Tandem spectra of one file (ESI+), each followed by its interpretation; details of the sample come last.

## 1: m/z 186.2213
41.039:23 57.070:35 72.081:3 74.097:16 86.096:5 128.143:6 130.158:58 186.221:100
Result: Putatively Tributylamine (C12H27N, [M+H]+): CCCCN(CCCC)CCCC. RT 99.5 min.
Peak assignments: 186.221 precursor; 130.158 C8H20N+ (*N(CCCC)CCCC); 128.143 C8H18N+ (*N(CCCC)CCCC); 86.096 C5H12N+ loss of C7H16; 74.097 C4H12N+ loss of C8H16; 72.081 C4H10N+ loss of C8H18; 57.070 C4H9+ (*CCCC)

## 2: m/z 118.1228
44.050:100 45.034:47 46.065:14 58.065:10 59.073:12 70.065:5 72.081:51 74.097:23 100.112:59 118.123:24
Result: C6H15NO, seen as [M+H]+. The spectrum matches N,N-Diethylethanolamine, CCN(CC)CCO (MSI level 2). RT 99.5 min.
Peak assignments: 118.123 precursor; 100.112 C6H14N+ loss of H2O; 74.097 C4H12N+ loss of C2H4O; 72.081 C4H10N+ loss of C2H6O; 70.065 C4H8N+ loss of C2H8O; 58.065 C3H8N+ loss of C3H8O; 46.065 C2H8N+ loss of C4H8O; 45.034 C2H5O+ loss of C4H11N; 44.050 C2H6N+ loss of C4H10O

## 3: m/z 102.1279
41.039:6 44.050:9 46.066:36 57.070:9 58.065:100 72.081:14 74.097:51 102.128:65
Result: The ion is C6H16N+. RT 99.7 min.
Peak assignments: 102.128 precursor; 74.097 C4H12N+ loss of C2H4; 72.081 C4H10N+ loss of C2H6; 58.065 C3H8N+ loss of C3H8; 57.070 C4H9+ loss of C2H7N; 46.066 C2H8N+ loss of C4H8; 44.050 C2H6N+ loss of C4H10; 41.039 C3H5+ loss of C3H11N

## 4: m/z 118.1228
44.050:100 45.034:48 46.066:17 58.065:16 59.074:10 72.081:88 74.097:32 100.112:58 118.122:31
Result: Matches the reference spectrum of N,N-Diethylethanolamine. Formula C6H15NO, ion [M+H]+, structure C(O)CN(CC)CC. RT 99.4 min.
Peak assignments: 118.122 precursor; 100.112 C6H14N+ loss of H2O; 74.097 C4H12N+ loss of C2H4O; 72.081 C4H10N+ loss of C2H6O; 58.065 C3H8N+ loss of C3H8O; 46.066 C2H8N+ loss of C4H8O; 45.034 C2H5O+ loss of C4H11N; 44.050 C2H6N+ loss of C4H10O

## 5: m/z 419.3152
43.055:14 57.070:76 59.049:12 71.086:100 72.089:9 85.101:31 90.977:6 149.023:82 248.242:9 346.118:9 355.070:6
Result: [M+H]+, C26H42O4, CC(C)(C)CC(C)CCOC(=O)c1ccccc1C(=O)OCCC(C)CC(C)(C)C, Bis(3,5,5-trimethylhexyl) phthalate [level 2] The spectrum does not separate it from Diisononyl phthalate (CC(C)CCCCCCOC(=O)c1ccccc1C(=O)OCCCCCCC(C)C). RT 99.6 min.
Peak assignments: 149.023 C8H5O3+; 85.101 C6H13+; 71.086 C5H11+; 57.070 C4H9+

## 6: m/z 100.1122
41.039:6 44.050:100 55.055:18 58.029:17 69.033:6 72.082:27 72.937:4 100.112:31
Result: C6H14N+; most likely C6H13N as [M+H]+. No structure assigned. RT 99.8 min.
Peak assignments: 100.112 precursor; 72.082 C4H10N+ loss of C2H4; 55.055 C4H7+ loss of C2H7N; 44.050 C2H6N+ loss of C4H8; 41.039 C3H5+ loss of C3H9N
Possible structures for C6H13N [M+H]+ (probability): CC1CCCCN1 13%; Cyclohexylamine, NC1CCCCC1 6%; 2,5-dimethylpyrrolidine, CC1CCC(C)N1 3%; none of these 78%

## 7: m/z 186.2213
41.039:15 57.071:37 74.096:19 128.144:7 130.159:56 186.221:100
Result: The ion is C12H28N+. Likely class: Organonitrogen compounds. RT 99.5 min.
Peak assignments: 186.221 precursor; 130.159 C8H20N+ loss of C4H8; 74.096 C4H12N+ loss of C8H16; 57.071 C4H9+ loss of C8H19N; 41.039 C3H5+ loss of C9H23N

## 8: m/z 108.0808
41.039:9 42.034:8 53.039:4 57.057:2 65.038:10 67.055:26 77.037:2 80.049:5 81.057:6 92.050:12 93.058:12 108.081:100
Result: Neutral formula C7H9N ([M+H]+); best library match 2,6-Dimethylpyridine, SMILES Cc1cccc(C)n1. RT 99.4 min.
Peak assignments: 108.081 precursor; 93.058 C6H7N+•; 92.050 C6H6N+ loss of CH4; 80.049 C5H6N+ loss of C2H4; 67.055 C5H7+ loss of C2H3N; 65.038 C5H5+ loss of C2H5N; 42.034 C2H4N+ loss of C5H6; 41.039 C3H5+ loss of C4H5N

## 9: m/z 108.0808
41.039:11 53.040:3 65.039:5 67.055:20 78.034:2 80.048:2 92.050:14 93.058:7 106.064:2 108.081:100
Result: Neutral formula C7H9N ([M+H]+); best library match 2,6-Dimethylpyridine, SMILES Cc1cccc(C)n1. RT 99.4 min.
Peak assignments: 108.081 precursor; 93.058 C6H7N+•; 92.050 C6H6N+ loss of CH4; 80.048 C5H6N+ loss of C2H4; 67.055 C5H7+ loss of C2H3N; 65.039 C5H5+ loss of C2H5N; 41.039 C3H5+ loss of C4H5N

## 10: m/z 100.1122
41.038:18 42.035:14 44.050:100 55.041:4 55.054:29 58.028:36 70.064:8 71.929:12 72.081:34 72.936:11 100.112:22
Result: C6H14N+; most likely C6H13N as [M+H]+. No structure assigned. RT 99.3 min.
Peak assignments: 100.112 precursor; 72.081 C4H10N+ loss of C2H4; 55.054 C4H7+ loss of C2H7N; 44.050 C2H6N+ loss of C4H8; 42.035 C2H4N+ loss of C4H10; 41.038 C3H5+ loss of C3H9N
Possible structures for C6H13N [M+H]+ (probability): CC1CCCCN1 13%; Cyclohexylamine, NC1CCCCC1 6%; 2,5-dimethylpyrrolidine, CC1CCC(C)N1 3%; none of these 78%

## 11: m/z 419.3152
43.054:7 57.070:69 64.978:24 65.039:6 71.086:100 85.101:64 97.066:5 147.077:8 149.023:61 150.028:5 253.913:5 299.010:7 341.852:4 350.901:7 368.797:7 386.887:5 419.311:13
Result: Bis(3,5,5-trimethylhexyl) phthalate, C26H42O4, [M+H]+, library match (level 2). SMILES CC(CCOC(=O)c1ccccc1C(=O)OCCC(C)CC(C)(C)C)CC(C)(C)C Could also be Diisononyl phthalate (CC(C)CCCCCCOC(=O)c1ccccc1C(=O)OCCCCCCC(C)C). RT 99.5 min.
Peak assignments: 419.311 precursor; 149.023 C8H5O3+; 85.101 C6H13+; 71.086 C5H11+; 57.070 C4H9+; 43.054 C3H7+

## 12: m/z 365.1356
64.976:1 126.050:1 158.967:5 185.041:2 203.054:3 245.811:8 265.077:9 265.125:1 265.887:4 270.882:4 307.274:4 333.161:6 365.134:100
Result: Not annotated. RT 99.6 min.

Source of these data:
Organism: Homo sapiens
Mass spectrometer: 6545 Q-TOF LC/MS
Data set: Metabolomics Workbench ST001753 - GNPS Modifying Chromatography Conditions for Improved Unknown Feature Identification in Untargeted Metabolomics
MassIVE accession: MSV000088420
